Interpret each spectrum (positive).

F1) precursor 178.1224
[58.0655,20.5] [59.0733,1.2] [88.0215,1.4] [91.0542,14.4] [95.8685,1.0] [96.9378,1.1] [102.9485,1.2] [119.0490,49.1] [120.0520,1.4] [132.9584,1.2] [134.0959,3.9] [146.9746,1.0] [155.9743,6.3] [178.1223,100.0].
The ion is C11H16NO+. Class: Benzene and substituted derivatives. Estimated probability 1.00. RT = 0.3 min.
Chance of each structure for C11H16NO [M]+: (3-formylphenyl)methyl-trimethylazanium, C[N+](C)(C)Cc1cccc(C=O)c1: 0.24; (2-formylphenyl)methyl-trimethylazanium, C[N+](C)(C)Cc1ccccc1C=O: 0.24; trimethyl(phenacyl)azanium, C[N+](C)(C)CC(=O)c1ccccc1: 0.16; (4-formylphenyl)methyl-trimethylazanium, C[N+](C)(C)Cc1ccc(C=O)cc1: 0.04; other: 0.32
Annotated peaks: 58.0655 = C3H8N+; 91.0542 = C7H7+; 119.0490 = C8H7O+; 134.0959 = C9H12N+; 178.1223 = precursor

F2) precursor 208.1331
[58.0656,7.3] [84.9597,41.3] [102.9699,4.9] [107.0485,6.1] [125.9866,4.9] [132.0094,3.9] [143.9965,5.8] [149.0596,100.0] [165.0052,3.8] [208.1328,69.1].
The ion is C12H18NO2+. Estimated probability 1.00. RT = 0.3 min.
Annotated peaks: 58.0656 = C3H8N+; 107.0485 = C7H7O+; 149.0596 = C9H9O2+; 208.1328 = precursor

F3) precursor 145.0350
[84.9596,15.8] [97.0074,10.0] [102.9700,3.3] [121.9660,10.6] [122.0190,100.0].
Unknown. RT = 1.8 min

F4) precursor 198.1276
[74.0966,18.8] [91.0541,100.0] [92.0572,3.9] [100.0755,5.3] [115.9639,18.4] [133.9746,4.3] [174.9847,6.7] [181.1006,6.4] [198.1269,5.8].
The ion is C14H16N+. Class: Benzene and substituted derivatives. Estimated probability 1.00. RT = 2.9 min.
Annotated peaks: 91.0541 = C7H7+; 181.1006 = C14H13+; 198.1269 = precursor

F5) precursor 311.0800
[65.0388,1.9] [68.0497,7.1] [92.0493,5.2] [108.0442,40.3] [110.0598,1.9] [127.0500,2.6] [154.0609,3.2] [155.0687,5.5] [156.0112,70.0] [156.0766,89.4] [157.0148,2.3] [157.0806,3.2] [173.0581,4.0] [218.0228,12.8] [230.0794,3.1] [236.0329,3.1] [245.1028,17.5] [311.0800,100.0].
[M+H]+ of Sulfadimethoxine (C12H14N4O4S); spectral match. COc1cc(NS(=O)(=O)c2ccc(N)cc2)nc(OC)n1 Could also be Sulfadoxine (COc1ncnc(NS(=O)(=O)c2ccc(N)cc2)c1OC). (Benzenoids / Benzene and substituted derivatives). RT = 3.6 min.
Annotated peaks: 65.0388 = C5H5+; 92.0493 = C6H6N+; 108.0442 = C6H6NO+; 110.0598 = C6H8NO+; 127.0500 = C5H7N2O2+; 154.0609 = C6H8N3O2+; 156.0112 = C6H6NO2S+; 156.0766 = C6H10N3O2+; 218.0228 = C6H8N3O4S+; 245.1028 = C12H13N4O2+; 311.0800 = precursor

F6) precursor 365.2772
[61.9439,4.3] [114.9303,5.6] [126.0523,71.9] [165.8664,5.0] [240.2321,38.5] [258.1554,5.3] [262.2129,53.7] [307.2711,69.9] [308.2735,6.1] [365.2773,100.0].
Lauramidopropyl betaine, CCCCCCCCCCCC(=O)NCCC[N+](C)(C)CC(=O)[O-] or a close isomer (C19H38N2O3, [M+Na]+). Class: Carboxylic acids and derivatives. Estimated probability 0.94. RT = 4.9 min.
Chance of each structure for C19H38N2O3 [M+Na]+: Lauramidopropyl betaine, CCCCCCCCCCCC(=O)NCCC[N+](C)(C)CC(=O)[O-]: 0.94; other: 0.06
Annotated peaks: 126.0523 = C4H9NNaO2+; 240.2321 = C15H30NO+; 262.2129 = C15H29NNaO+; 307.2711 = C17H36N2NaO+; 365.2773 = precursor

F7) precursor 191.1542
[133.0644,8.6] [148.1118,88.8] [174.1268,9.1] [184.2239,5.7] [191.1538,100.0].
Likely formula C12H18N2 ([M+H]+, ion C12H19N2+). Estimated probability 0.93. RT = 5.6 min.
Annotated peaks: 148.1118 = C10H14N+; 174.1268 = C12H16N+; 191.1538 = precursor

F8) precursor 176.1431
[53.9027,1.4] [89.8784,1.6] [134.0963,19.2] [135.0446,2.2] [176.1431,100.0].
The ion is C12H18N+. Estimated probability 0.99. RT = 5.9 min.
Annotated peaks: 134.0963 = C9H12N+; 176.1431 = precursor

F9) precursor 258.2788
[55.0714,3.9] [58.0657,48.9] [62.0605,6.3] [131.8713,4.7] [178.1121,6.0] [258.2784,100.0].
The ion is C16H36NO+. Estimated probability 0.99. RT = 6.1 min.
Annotated peaks: 58.0657 = C3H8N+; 62.0605 = C2H8NO+; 258.2784 = precursor

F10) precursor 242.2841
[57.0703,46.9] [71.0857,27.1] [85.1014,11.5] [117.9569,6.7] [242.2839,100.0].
The ion is C16H36N+. Class: Organonitrogen compounds. Estimated probability 1.00. RT = 6.6 min.
Annotated peaks: 57.0703 = C4H9+; 71.0857 = C5H11+; 85.1014 = C6H13+; 242.2839 = precursor

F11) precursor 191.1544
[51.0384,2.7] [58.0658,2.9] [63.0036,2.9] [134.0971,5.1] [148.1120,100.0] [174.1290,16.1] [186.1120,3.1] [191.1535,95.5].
Likely formula C12H18N2 ([M+H]+, ion C12H19N2+). Estimated probability 0.90. RT = 7.3 min.
Annotated peaks: 134.0971 = C9H12N+; 148.1120 = C10H14N+; 191.1535 = precursor

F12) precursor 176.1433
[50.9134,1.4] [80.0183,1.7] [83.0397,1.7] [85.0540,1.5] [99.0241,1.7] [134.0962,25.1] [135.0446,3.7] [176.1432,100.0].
The ion is C12H18N+. Estimated probability 0.93. RT = 7.3 min.
Annotated peaks: 134.0962 = C9H12N+; 176.1432 = precursor

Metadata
Acquired on: Q Exactive
Method: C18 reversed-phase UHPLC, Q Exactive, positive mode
Run type: blank
Data set: SEED - Rat Cecum
Accession: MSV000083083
